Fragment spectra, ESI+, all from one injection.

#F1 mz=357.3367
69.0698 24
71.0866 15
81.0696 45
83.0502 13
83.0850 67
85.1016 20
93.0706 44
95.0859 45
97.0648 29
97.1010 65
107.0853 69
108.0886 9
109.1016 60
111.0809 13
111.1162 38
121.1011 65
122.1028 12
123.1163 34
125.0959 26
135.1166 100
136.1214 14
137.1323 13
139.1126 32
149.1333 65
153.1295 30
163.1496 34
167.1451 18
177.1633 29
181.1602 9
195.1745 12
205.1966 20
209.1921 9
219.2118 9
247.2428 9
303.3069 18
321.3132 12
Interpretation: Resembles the [M+H]+ spectrum of 16-hydroxypalmitic acid (O=C(O)CCCCCCCCCCCCCCCO, m/z 273.2424); the precursor differs by +C6H12. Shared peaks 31, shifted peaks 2. That gives C22H44O3 ([M+H]+). Probably C6H12 more (longer chain); the site is not known. The formula is firmer than the structure. tR 418 s.

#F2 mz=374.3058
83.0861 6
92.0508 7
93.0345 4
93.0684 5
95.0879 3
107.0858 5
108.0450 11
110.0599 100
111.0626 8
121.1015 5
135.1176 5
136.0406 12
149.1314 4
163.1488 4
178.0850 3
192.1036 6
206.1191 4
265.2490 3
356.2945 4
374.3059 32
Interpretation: Likely formula C24H39NO2 ([M+H]+, ion C24H40NO2+). Confidence 0.94. tR 453 s.

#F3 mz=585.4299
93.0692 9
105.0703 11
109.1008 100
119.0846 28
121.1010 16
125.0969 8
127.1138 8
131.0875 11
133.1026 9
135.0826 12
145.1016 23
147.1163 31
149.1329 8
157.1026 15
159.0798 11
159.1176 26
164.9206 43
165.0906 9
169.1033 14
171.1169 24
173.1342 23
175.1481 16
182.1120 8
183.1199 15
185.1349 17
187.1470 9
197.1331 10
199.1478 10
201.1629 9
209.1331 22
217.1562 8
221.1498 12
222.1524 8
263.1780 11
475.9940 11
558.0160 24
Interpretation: Fragments: 171.1169 C13H15+, 159.1176 C12H15+, 147.1163 C11H15+, 145.1016 C11H13+, 119.0846 C9H11+, 109.1008 C8H13+. Ion formula C40H57O3+; adduct and structure open. Class: Prenol lipids. Confidence 0.99. tR 435 s.
Possible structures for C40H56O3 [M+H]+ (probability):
- 0.07 Lutein 5,6-epoxide, CC(C=CC=C(C)C=CC1C(C)=CC(O)CC1(C)C)=CC=CC=C(C)C=CC=C(C)C=CC12OC1(C)CC(O)CC2(C)C
- 0.03 Antheraxanthin, CC(C=CC=C(C)C=CC1=C(C)CC(O)CC1(C)C)=CC=CC=C(C)C=CC=C(C)C=CC12OC1(C)CC(O)CC2(C)C
- 0.90 something else

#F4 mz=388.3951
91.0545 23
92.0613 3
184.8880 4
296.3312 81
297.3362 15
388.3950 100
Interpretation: [M]+ of C27H50N: N-Benzyldimethylstearyl ammonium, CCCCCCCCCCCCCCCCCC[N+](C)(C)Cc1ccccc1, or an isomer much like it. Class: Benzene and substituted derivatives. Confidence 0.95. tR 469 s.
Possible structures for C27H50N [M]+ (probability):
- 0.95 N-Benzyldimethylstearyl ammonium, CCCCCCCCCCCCCCCCCC[N+](C)(C)Cc1ccccc1
- 0.05 something else

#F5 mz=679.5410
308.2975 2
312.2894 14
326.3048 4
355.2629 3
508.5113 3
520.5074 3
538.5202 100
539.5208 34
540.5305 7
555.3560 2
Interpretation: Likely formula C36H75N2O7P ([M+H]+, ion C36H76N2O7P+). Class: Organic phosphoric acids and derivatives. Confidence 0.98. tR 478 s.

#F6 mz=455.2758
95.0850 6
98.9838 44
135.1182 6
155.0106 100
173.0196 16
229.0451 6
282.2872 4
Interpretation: Likely formula C21H43O8P ([M+H]+, ion C21H44O8P+). Class: Glycerophospholipids. Confidence 0.95. tR 412 s.

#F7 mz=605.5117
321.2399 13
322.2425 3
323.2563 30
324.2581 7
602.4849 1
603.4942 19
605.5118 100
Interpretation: Likely formula C36H70O5 ([M+Na]+, ion C36H70NaO5+). Class: Fatty Acyls. Another ion of the same compound would help confirm this. Confidence 0.91. tR 557 s.

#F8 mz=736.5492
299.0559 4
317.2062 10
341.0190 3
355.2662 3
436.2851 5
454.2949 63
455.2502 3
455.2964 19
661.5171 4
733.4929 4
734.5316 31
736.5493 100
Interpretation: Likely formula C44H75NO6 ([M+Na]+, ion C44H75NNaO6+). Class: Steroids and steroid derivatives. Confidence 0.93. tR 534 s.
Possible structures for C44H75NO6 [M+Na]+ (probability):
- 0.08 CCCCCCCCC=CCCCCCCCC(=O)OC1CCC2(C)C(CCC3C2CC(O)C2(C)C(C(C)CCC(=O)NCC(=O)O)CCC32)C1 (in silico)
- 0.05 CCCCCCCCC=CCCCCCCCC(=O)OC1CC2C(CCC3CC(O)CCC32C)C2CCC(C(C)CCC(=O)NCC(=O)O)C12C (in silico)
- 0.03 CCCCCCCCC=CCCCCCCCC(=O)OC1CC2CC(O)CCC2(C)C2CCC3(C)C(C(C)CCC(=O)NCC(=O)O)CCC3C12 (in silico)
- 0.84 something else

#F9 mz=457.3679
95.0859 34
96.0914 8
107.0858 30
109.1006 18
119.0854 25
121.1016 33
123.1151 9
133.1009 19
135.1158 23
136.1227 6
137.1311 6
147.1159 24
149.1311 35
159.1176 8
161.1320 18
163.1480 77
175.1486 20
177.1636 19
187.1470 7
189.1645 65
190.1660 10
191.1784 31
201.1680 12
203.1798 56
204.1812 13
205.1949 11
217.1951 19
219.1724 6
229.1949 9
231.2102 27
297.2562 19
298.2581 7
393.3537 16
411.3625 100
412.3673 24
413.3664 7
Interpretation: Assigned ions: 411.3625 C29H47O+, 163.1480 C12H19+. Likely formula C30H48O3 ([M+H]+, ion C30H49O3+). Class: Prenol lipids. Confidence 0.94. tR 378 s.
Possible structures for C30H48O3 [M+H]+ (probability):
- 0.30 Oleanolic acid, CC1(C)CCC2(C(=O)O)CCC3(C)C(=CCC4C5(C)CCC(O)C(C)(C)C5CCC43C)C2C1
- 0.15 Ursolic acid, CC1CCC2(C(=O)O)CCC3(C)C(=CCC4C5(C)CCC(O)C(C)(C)C5CCC43C)C2C1C
- 0.08 CC(C)=C1CCC2(C(=O)O)CCC3(C)C(CCC4C5(C)CCC(O)C(C)(C)C5CCC43C)C12
- 0.04 28-oxoallobetulin, CC1(C)CCC23CCC4(C)C(CCC5C6(C)CCC(O)C(C)(C)C6CCC54C)C2C1OC3=O
- 0.03 Maprounic acid, CC1(C)CCC2(C(=O)O)CC=C3C(C)(CCC4C3(C)CCC3C(C)(C)C(O)CCC43C)C2C1
- 0.40 something else
